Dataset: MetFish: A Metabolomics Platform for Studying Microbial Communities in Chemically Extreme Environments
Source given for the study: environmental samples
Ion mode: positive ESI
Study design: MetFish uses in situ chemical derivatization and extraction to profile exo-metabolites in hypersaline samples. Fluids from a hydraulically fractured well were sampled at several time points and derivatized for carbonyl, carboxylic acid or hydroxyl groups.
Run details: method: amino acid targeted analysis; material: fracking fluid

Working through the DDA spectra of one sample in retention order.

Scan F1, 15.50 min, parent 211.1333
# s >25%
151.112 [C10H15O+]	147.117 [C11H15+]
# m 5-25%
88.022	193.123 [C12H17O2+]	123.117 [C9H15+]	123.081 [C8H11O+]	107.086 [C8H11+]	175.112 [C12H15O+]	119.086 [C9H11+]	165.128 [C11H17O+]	109.102 [C8H13+]	69.071 [C5H9+]	166.159	95.086 [C7H11+]	133.101 [C10H13+]	135.081 [C9H11O+]	152.115	90.018	121.102 [C9H13+]	105.034 [C7H5O+]	113.060 [C6H9O2+]	109.065 [C7H9O+]	149.060 [C9H9O2+]	97.066 [C6H9O+]	137.096 [C9H13O+]	211.133 [C12H19O3+ (precursor)]	115.076 [C6H11O2+]	83.086 [C6H11+]	111.081 [C7H11O+]	81.071 [C6H9+]	152.017
# w <5%
153.091 [C9H13O2+]	135.117 [C10H15+]	93.071 [C7H9+]	59.050 [C3H7O+]
Call: Composition C12H19O3+; not identified further. (p = 1.00)

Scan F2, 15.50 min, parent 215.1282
# s >25%
123.081 [C8H11O+]	97.065 [C6H9O+]	95.086 [C7H11+]
# m 5-25%
99.045 [C5H7O2+]	161.133	121.102 [C9H13+]	81.071 [C6H9+]	109.102 [C8H13+]	69.071 [C5H9+]	179.143	198.050	57.034 [C3H5O+]	127.112 [C8H15O+]	124.084	197.155	83.086 [C6H11+]	85.066 [C5H9O+]	181.123
# w <5%
55.055 [C4H7+]	115.076 [C6H11O2+]	67.055 [C5H7+]	121.029	101.060 [C5H9O2+]	79.055 [C6H7+]	133.102 [C10H13+]
Call: Likely formula C11H18O4 ([M+H]+, ion C11H19O4+). (p = 0.92)

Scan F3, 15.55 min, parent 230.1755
# s >25%
195.138 [C12H19O2+]	167.143 [C11H19O+]	177.128 [C12H17O+]
# m 5-25%
121.102 [C9H13+]	213.149 [C12H21O3+]	149.133 [C11H17+]	143.107 [C8H15O2+]	125.096 [C8H13O+]	123.117 [C9H15+]	95.086 [C7H11+]	137.096 [C9H13O+]	109.102 [C8H13+]	196.142	171.102	107.086 [C8H11+]	83.086 [C6H11+]	57.034 [C3H5O+]	123.081 [C8H11O+]	88.022	69.071 [C5H9+]	99.081 [C6H11O+]	111.081 [C7H11O+]	135.117 [C10H15+]	85.066 [C5H9O+]	97.066 [C6H9O+]	81.071 [C6H9+]
# w <5%
189.992	139.112 [C9H15O+]	119.086 [C9H11+]	93.071 [C7H9+]	59.050 [C3H7O+]	165.128 [C11H17O+]	159.117 [C12H15+]
Call: Likely formula C12H20O3 ([M+NH4]+, ion C12H24NO3+). (p = 0.97)

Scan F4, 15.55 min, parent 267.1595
# s >25%
123.081 [C8H11O+]	169.086 [C9H13O3+]	223.022	240.931	239.924	109.065 [C7H9O+]	258.942	121.102 [C9H13+]	87.907	243.920	207.952	167.994	257.934
# m 5-25%
113.060 [C6H9O2+]	209.118 [C12H17O3+]	84.045	97.065 [C6H9O+]	164.988	109.102 [C8H13+]	225.963	81.071 [C6H9+]	137.096 [C9H13O+]	95.086 [C7H11+]	235.100	261.930	163.112 [C11H15O+]	119.086 [C9H11+]	111.045 [C6H7O2+]	254.911	100.040	189.128 [C13H17O+]	242.966	139.076 [C8H11O2+]	123.117 [C9H15+]	107.086 [C8H11+]	55.935
Call: Composition C15H23O4+; not identified further. (p = 0.99).
Structure candidates for C15H22O4 [M+H]+, most likely first: Sambucinol, CC1=CC23OC4C(O)CC(C)(C4(CO)O2)C3(C)CC1, p=0.14 | something else, p=0.86

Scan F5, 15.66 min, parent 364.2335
# s >25%
97.065 [C6H9O+]	113.060 [C6H9O2+]	99.045 [C5H7O2+]	350.058	149.024 [C8H5O3+]	111.081 [C7H11O+]	123.081 [C8H11O+]	69.071 [C5H9+]	57.034 [C3H5O+]
# m 5-25%
95.087 [C7H11+]	101.061 [C5H9O2+]	55.055 [C4H7+]	59.050 [C3H7O+]	115.076 [C6H11O2+]	57.071 [C4H9+]	171.104	186.092 [C12H12NO+]	71.050 [C4H7O+]	99.081 [C6H11O+]	93.070 [C7H9+]	119.086 [C9H11+]	109.102 [C8H13+]	73.065 [C4H9O+]	121.102 [C9H13+]	174.092	166.986	67.055 [C5H7+]	170.097	107.086 [C8H11+]	172.076 [C11H10NO+]	81.071 [C6H9+]	137.096 [C9H13O+]
# w <5%
75.045 [C3H7O2+]	79.055 [C6H7+]	157.088	167.994
Call: Likely formula C17H30O7 ([M+NH4]+, ion C17H34NO7+). (p = 0.93)

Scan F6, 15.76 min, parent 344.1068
# s >25%
171.105	235.067 [C12H13NO2S+•]	110.048 [C5H6N2O+•]	203.095 [C12H13NO2+•]	186.092 [C12H12NO+]
# m 5-25%
344.107 [C17H18N3O3S+ (precursor)]	174.092	236.074	218.064 [C12H12NOS+]	262.135 [C17H16N3+]	160.076 [C10H10NO+]	170.097	172.108	308.086 [C17H14N3OS+]	280.091 [C16H14N3S+]	175.099
# w <5%
237.126	132.081 [C9H10N+]	109.040 [C5H5N2O+]	174.014	81.045 [C4H5N2+]
Call: Likely formula C17H17N3O3S ([M+H]+, ion C17H18N3O3S+). Likely class: Naphthalenes. (p = 0.99)

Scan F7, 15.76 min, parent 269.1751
# s >25%
123.081 [C8H11O+]	137.096 [C9H13O+]	113.060 [C6H9O2+]	246.919	147.117 [C11H15+]	97.066 [C6H9O+]
# m 5-25%
121.102 [C9H13+]	109.102 [C8H13+]	88.022	123.117 [C9H15+]	187.149 [C14H19+]	233.154 [C15H21O2+]	95.086 [C7H11+]	193.123 [C12H17O2+]	223.170 [C14H23O2+]	107.086 [C8H11+]	172.990	109.065 [C7H9O+]	125.096 [C8H13O+]	205.159 [C14H21O+]	111.081 [C7H11O+]	228.908	191.144 [C13H19O+]	167.994	135.117 [C10H15+]	57.071 [C4H9+]	81.071 [C6H9+]	195.102 [C11H15O3+]	151.112 [C10H15O+]	83.086 [C6H11+]	175.112 [C12H15O+]	119.086 [C9H11+]	69.071 [C5H9+]	115.076 [C6H11O2+]	165.128 [C11H17O+]	241.961
Call: Composition C15H25O4+; not identified further. (p = 1.00)

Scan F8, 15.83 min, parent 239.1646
# s >25%
123.081 [C8H11O+]	105.034 [C7H5O+]
# m 5-25%
121.102 [C9H13+]	163.076	163.112 [C11H15O+]	101.060 [C5H9O2+]	124.084	139.112 [C9H15O+]	239.162	59.050 [C3H7O+]	95.086 [C7H11+]	109.102 [C8H13+]	203.144 [C14H19O+]	221.153
# w <5%
181.123 [C11H17O2+]	221.118	161.097 [C11H13O+]	97.066 [C6H9O+]	137.097 [C9H13O+]	179.107 [C11H15O2+]
Call: Likely formula C14H22O3 ([M+H]+, ion C14H23O3+). (p = 0.90)

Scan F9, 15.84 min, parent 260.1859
# s >25%
179.143 [C12H19O+]	197.154 [C12H21O2+]	243.159 [C13H23O4+]	181.055	149.133 [C11H17+]	113.060 [C6H9O2+]	111.056
# m 5-25%
123.117 [C9H15+]	161.133 [C12H17+]	69.071 [C5H9+]	121.102 [C9H13+]	171.104	95.086 [C7H11+]	109.102 [C8H13+]	203.092	119.086 [C9H11+]	207.139 [C13H19O2+]	105.034 [C7H5O+]	174.092	110.048	250.097	189.164	96.065	107.086 [C8H11+]	123.081 [C8H11O+]	180.147	72.045	185.118 [C10H17O3+]	121.065 [C8H9O+]	83.086 [C6H11+]	198.157	111.081 [C7H11O+]	151.149 [C11H19+]	81.070 [C6H9+]	125.096 [C8H13O+]	243.105
Call: Composition C13H26NO4+; not identified further. (p = 1.00)

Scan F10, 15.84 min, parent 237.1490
# s >25%
179.107 [C11H15O2+]	161.012	210.022	157.076	123.081 [C8H11O+]	159.117 [C12H15+]	137.097 [C9H13O+]	177.128 [C12H17O+]	222.046	179.023	219.138 [C14H19O2+]	237.147	121.102 [C9H13+]	107.086 [C8H11+]	157.089	158.074 [C11H10O+•]	84.960	133.102 [C10H13+]	161.096 [C11H13O+]	95.086 [C7H11+]	135.117 [C10H15+]	173.098 [C12H13O+]
# m 5-25%
172.099	173.133 [C13H17+]	158.080	109.102 [C8H13+]	149.133 [C11H17+]	213.923	88.022	119.086 [C9H11+]	171.092	57.071 [C4H9+]	109.065 [C7H9O+]	220.991	83.086 [C6H11+]	191.063
Call: Composition C14H21O3+; not identified further. (p = 0.99)

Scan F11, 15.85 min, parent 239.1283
# s >25%
123.081 [C8H11O+]	163.076 [C10H11O2+]
# m 5-25%
105.034 [C7H5O+]	121.102 [C9H13+]	163.112 [C11H15O+]	101.060 [C5H9O2+]	221.154	221.118 [C13H17O3+]	181.123 [C11H17O2+]	139.112 [C9H15O+]	203.144	124.084
# w <5%
59.050 [C3H7O+]	109.102 [C8H13+]	179.107 [C11H15O2+]	137.096 [C9H13O+]	111.081 [C7H11O+]
Call: Likely formula C13H18O4 ([M+H]+, ion C13H19O4+). (p = 0.92)

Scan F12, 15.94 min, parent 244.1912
# s >25%
57.071 [C4H9+]	226.181 [C13H24NO2+]	156.139 [C9H18NO+]	149.133 [C11H17+]	169.086	180.175 [C12H22N+]	190.127	121.102 [C9H13+]
# m 5-25%
109.102 [C8H13+]	163.148 [C12H19+]	123.117 [C9H15+]	95.086 [C7H11+]	107.086 [C8H11+]	69.071 [C5H9+]	81.071 [C6H9+]	83.086 [C6H11+]	204.084	123.081 [C8H11O+]	100.076	167.107 [C10H15O2+]	109.065 [C7H9O+]	179.143 [C12H19O+]	113.060 [C6H9O2+]	125.097 [C8H13O+]	97.102 [C7H13+]	150.136	119.086 [C9H11+]	181.159 [C12H21O+]	227.184	209.154 [C13H21O2+]	97.065 [C6H9O+]	85.065 [C5H9O+]	60.045	139.112 [C9H15O+]	55.055 [C4H7+]	161.133 [C12H17+]
Call: Composition C13H26NO3+; not identified further. (p = 1.00)

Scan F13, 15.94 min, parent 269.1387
# s >25%
123.081 [C8H11O+]	167.994	137.096 [C9H13O+]	113.060 [C6H9O2+]	246.919	121.102 [C9H13+]	149.096 [C10H13O+]
# m 5-25%
191.107 [C12H15O2+]	97.065 [C6H9O+]	131.071 [C6H11O3+]	163.112 [C11H15O+]	223.169	172.990	233.154	59.050 [C3H7O+]	95.086 [C7H11+]	187.148	109.102 [C8H13+]	147.117 [C11H15+]	123.117 [C9H15+]	191.143 [C13H19O+]	88.022	109.065 [C7H9O+]	107.086 [C8H11+]	145.101 [C11H13+]	139.112 [C9H15O+]	241.962	119.086 [C9H11+]	205.159	135.117 [C10H15+]	193.122	111.044 [C6H7O2+]	124.084	169.086 [C9H13O3+]	125.097 [C8H13O+]	195.102 [C11H15O3+]
Call: Composition C14H21O5+; not identified further. (p = 0.97)

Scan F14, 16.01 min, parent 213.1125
# s >25%
111.081 [C7H11O+]	195.138	109.102 [C8H13+]	121.102 [C9H13+]	107.086 [C8H11+]	141.001	177.128	137.097 [C9H13O+]
# m 5-25%
125.097 [C8H13O+]	155.071 [C8H11O3+]	167.143	149.133	153.091 [C9H13O2+]	95.086 [C7H11+]	153.128	158.027	167.107 [C10H15O2+]	172.990	123.081 [C8H11O+]	83.086 [C6H11+]	97.066 [C6H9O+]	69.071 [C5H9+]	177.092 [C11H13O2+]	93.071 [C7H9+]	135.117 [C10H15+]	57.034 [C3H5O+]	149.096 [C10H13O+]	67.055 [C5H7+]	159.117	119.086 [C9H11+]	195.103 [C11H15O3+]	109.065 [C7H9O+]	57.071 [C4H9+]	135.081 [C9H11O+]	81.071 [C6H9+]	85.029 [C4H5O2+]
Call: Composition C11H17O4+; not identified further. (p = 0.99)

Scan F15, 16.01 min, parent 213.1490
# s >25%
111.081 [C7H11O+]	195.138 [C12H19O2+]	109.102 [C8H13+]	121.102 [C9H13+]	177.128 [C12H17O+]	141.001	155.071 [C8H11O3+]	137.096 [C9H13O+]	167.143 [C11H19O+]	107.086 [C8H11+]	149.133 [C11H17+]	125.097 [C8H13O+]
# m 5-25%
153.091 [C9H13O2+]	153.128 [C10H17O+]	95.086 [C7H11+]	158.027	167.107 [C10H15O2+]	172.990	123.081 [C8H11O+]	97.065 [C6H9O+]	83.086 [C6H11+]	69.071 [C5H9+]	57.034 [C3H5O+]	93.071 [C7H9+]	213.148 [C12H21O3+ (precursor)]	85.029 [C4H5O2+]	119.086 [C9H11+]	149.097 [C10H13O+]	135.117 [C10H15+]	135.081 [C9H11O+]	57.071 [C4H9+]	159.117 [C12H15+]	177.092	195.103	109.065 [C7H9O+]	155.107 [C9H15O2+]
Call: Composition C12H21O3+; not identified further. (p = 1.00)

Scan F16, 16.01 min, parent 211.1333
# s >25%
151.112 [C10H15O+]	88.022	137.096 [C9H13O+]	193.123 [C12H17O2+]	153.091 [C9H13O2+]	123.081 [C8H11O+]	109.102 [C8H13+]	147.117 [C11H15+]	184.043	123.117 [C9H15+]	107.086 [C8H11+]	95.086 [C7H11+]	90.018	149.060 [C9H9O2+]	111.081 [C7H11O+]	165.128 [C11H17O+]	175.112 [C12H15O+]
# m 5-25%
105.034 [C7H5O+]	119.086 [C9H11+]	133.102 [C10H13+]	121.102 [C9H13+]	69.071 [C5H9+]	211.132 [C12H19O3+ (precursor)]	193.159	97.066 [C6H9O+]	135.117 [C10H15+]	109.065 [C7H9O+]	83.086 [C6H11+]	175.148	81.071 [C6H9+]	135.081 [C9H11O+]	93.071 [C7H9+]	113.060 [C6H9O2+]	99.081 [C6H11O+]	57.071 [C4H9+]	165.091 [C10H13O2+]
Call: Likely formula C12H18O3 ([M+H]+, ion C12H19O3+). (p = 0.92)

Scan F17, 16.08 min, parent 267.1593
# s >25%
123.081 [C8H11O+]	169.086 [C9H13O3+]	101.060 [C5H9O2+]	139.076 [C8H11O2+]	109.065 [C7H9O+]	121.102 [C9H13+]	167.994	209.117 [C12H17O3+]	83.050 [C5H7O+]	113.060 [C6H9O2+]	239.924
# m 5-25%
95.086 [C7H11+]	267.156	189.128 [C13H17O+]	109.102 [C8H13+]	231.138 [C15H19O2+]	240.931	97.065 [C6H9O+]	207.138 [C13H19O2+]	249.149 [C15H21O3+]	163.112 [C11H15O+]	119.086 [C9H11+]	137.096 [C9H13O+]	243.919	191.107	133.102 [C10H13+]	161.133 [C12H17+]	111.081 [C7H11O+]	203.144 [C14H19O+]	81.071 [C6H9+]	107.086 [C8H11+]	185.133 [C14H17+]	149.096 [C10H13O+]	172.990	111.044 [C6H7O2+]	258.943
Call: Composition C15H23O4+; not identified further. (p = 0.99)

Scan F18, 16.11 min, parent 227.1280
# s >25%
169.086 [C9H13O3+]	123.081 [C8H11O+]	121.102 [C9H13+]	227.128 [C12H19O4+ (precursor)]	109.065 [C7H9O+]	202.074	149.096 [C10H13O+]
# m 5-25%
191.107 [C12H15O2+]	203.094	113.060 [C6H9O2+]	141.091 [C8H13O2+]	163.112 [C11H15O+]	171.104	95.086 [C7H11+]	135.081 [C9H11O+]	163.940	151.076 [C9H11O2+]	81.070 [C6H9+]	107.086 [C8H11+]	111.045 [C6H7O2+]	97.066 [C6H9O+]	209.153	83.050 [C5H7O+]	109.102 [C8H13+]	167.107 [C10H15O2+]	139.112 [C9H15O+]	181.123 [C11H17O2+]	83.086 [C6H11+]	111.081 [C7H11O+]	88.022	209.117 [C12H17O3+]	163.148	174.092	123.117 [C9H15+]	156.069	93.070 [C7H9+]
Call: Likely formula C12H18O4 ([M+H]+, ion C12H19O4+). (p = 0.82)
